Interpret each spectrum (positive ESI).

{"title": "S1", "precursor": 171.1491, "precursor_charge": "1+", "peaks": {"55.0548": [10, "C4H7+"],"69.0702": 3,"72.0449": [85, "C3H6NO+ loss of C6H13N"],"72.0810": [4, "C4H10N+ loss of C5H9NO"],"83.0860": [26, "C6H11+ loss of C3H8N2O"],"89.0713": [100, "C3H9N2O+ loss of C6H10"],"171.1486": [89, "C9H19N2O+ (precursor)"]}}
Result: C9H19N2O+; most likely C9H18N2O as [M+H]+. No structure assigned. Eluted at 204 s.
Ranked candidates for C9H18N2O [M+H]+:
3-Cyclohexyl-1,1-dimethylurea, CN(C)C(=O)NC1CCCCC1, p=0.38
other, p=0.62

{"title": "S2", "precursor": 171.1492, "precursor_charge": "1+", "peaks": {"55.0549": [11, "C4H7+"],"69.0703": 4,"72.0449": [89, "C3H6NO+ loss of C6H13N"],"72.0812": [4, "C4H10N+ loss of C5H9NO"],"83.0860": [24, "C6H11+ loss of C3H8N2O"],"86.0965": [4, "C5H12N+ loss of C4H7NO"],"89.0714": [100, "C3H9N2O+ loss of C6H10"],"148.9765": 3,"171.1490": [92, "C9H19N2O+ (precursor)"]}}
Result: C9H19N2O+; most likely C9H18N2O as [M+H]+. No structure assigned. Eluted at 199 s.
Ranked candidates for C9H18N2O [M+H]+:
3-Cyclohexyl-1,1-dimethylurea, CN(C)C(=O)NC1CCCCC1, p=0.38
other, p=0.62

{"title": "S3", "precursor": 304.2997, "precursor_charge": "1+", "peaks": {"58.0658": [37, "C3H8N+"],"91.0546": [96, "C7H7+"],"212.2370": [43, "C14H30N+ loss of C7H8"],"304.2993": [100, "C21H38N+ (precursor)"]}}
Result: Benzododecinium, CCCCCCCCCCCC[N+](C)(C)Cc1ccccc1 or a close isomer (C21H38N, [M]+). Class: Benzene and substituted derivatives. Eluted at 198 s.
Ranked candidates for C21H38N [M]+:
Benzododecinium, CCCCCCCCCCCC[N+](C)(C)Cc1ccccc1, p=0.97
other, p=0.03

{"title": "S4", "precursor": 318.2789, "precursor_charge": "1+", "peaks": {"58.0657": [36, "C3H8N+"],"91.0546": [91, "C7H7+"],"226.2161": [42, "C14H28NO+ loss of C7H8"],"318.2784": [100, "C21H36NO+ (precursor)"]}}
Result: C21H36NO+; most likely C21H36NO as [M]+. No structure assigned. Class: Benzene and substituted derivatives. Eluted at 201 s.
Ranked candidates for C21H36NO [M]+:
CC(=O)CCCCCCCCCC[N+](C)(C)Cc1ccccc1 (in silico), p=0.23
other, p=0.77

{"title": "S5", "precursor": 315.0860, "precursor_charge": "1+", "peaks": {"130.0867": 8,"182.0207": [20, "C8H6O5+•"],"185.0080": [8, "C7H5O6+"],"213.1593": 8,"226.2526": 9,"281.0442": [8, "C16H9O5+ loss of CH6O"],"282.0519": [36, "C16H10O5+•"],"285.0393": [18, "C15H9O6+ loss of C2H6"],"300.0620": [21, "C16H12O6+•"],"315.0854": [100, "C17H15O6+ (precursor)"]}}
Result: C17H15O6+; most likely C17H14O6 as [M+H]+. No structure assigned. Eluted at 203 s.

{"title": "S6", "precursor": 341.1381, "precursor_charge": "1+", "peaks": {"91.0580": 21,"137.0597": [100, "C8H9O2+"],"187.0751": [37, "C12H11O2+"],"263.1071": [27, "C18H15O2+ loss of C2H6O3"],"270.0879": [36, "C16H14O4+•"],"271.0964": [34, "C16H15O4+ loss of C4H6O"],"279.1008": [17, "C18H15O3+ loss of C2H6O2"],"283.0949": 17,"291.1013": [67, "C19H15O3+ loss of CH6O2"],"323.1282": [25, "C20H19O4+ loss of H2O"]}}
Result: The ion is C20H21O5+. Eluted at 202 s.

{"title": "S7", "precursor": 232.0967, "precursor_charge": "1+", "peaks": {"94.0290": [100, "C5H4NO+"],"158.0598": [21, "C10H8NO+ loss of C3H6O2"],"165.0543": [25, "C9H9O3+ loss of C4H5N"],"172.0761": 3,"174.1274": 6,"186.0910": [54, "C12H12NO+ loss of CH2O2"],"214.0859": [23, "C13H12NO2+ loss of H2O"],"232.0963": [23, "C13H14NO3+ (precursor)"]}}
Result: C13H14NO3+; most likely C13H13NO3 as [M+H]+. No structure assigned. Eluted at 200 s.

{"title": "S8", "precursor": 203.1794, "precursor_charge": "1+", "peaks": {"81.0703": [26, "C6H9+"],"95.0859": [42, "C7H11+"],"105.0702": [40, "C8H9+ loss of C7H14"],"107.0857": [23, "C8H11+ loss of C7H12"],"109.1013": [35, "C8H13+ loss of C7H10"],"119.0856": [48, "C9H11+ loss of C6H12"],"133.1013": [38, "C10H13+ loss of C5H10"],"147.1166": [79, "C11H15+ loss of C4H8"],"161.1326": [26, "C12H17+ loss of C3H6"],"203.1792": [100, "C15H23+ (precursor)"]}}
Result: The ion is C15H23+. Eluted at 199 s.

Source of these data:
Sample origin: Streptomyces sp.
Acquired on: Q Exactive HF
Study: Tuebingen Natural Product discover Class
